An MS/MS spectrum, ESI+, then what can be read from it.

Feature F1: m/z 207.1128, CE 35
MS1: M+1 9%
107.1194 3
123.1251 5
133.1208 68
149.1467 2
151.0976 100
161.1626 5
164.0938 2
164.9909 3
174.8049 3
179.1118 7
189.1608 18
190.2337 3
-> The ion is C11H15N2O2+. This ion alone may not settle the call. Retention time: 14.5 min.

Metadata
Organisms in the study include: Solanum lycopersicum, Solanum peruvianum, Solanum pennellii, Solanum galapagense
Acquired on: LTQ-FT (Thermo Fisher Scientific)
Run details: organism: Solanum pimpinellifolium; tissue: fruit; cultivar: LA1589
Project: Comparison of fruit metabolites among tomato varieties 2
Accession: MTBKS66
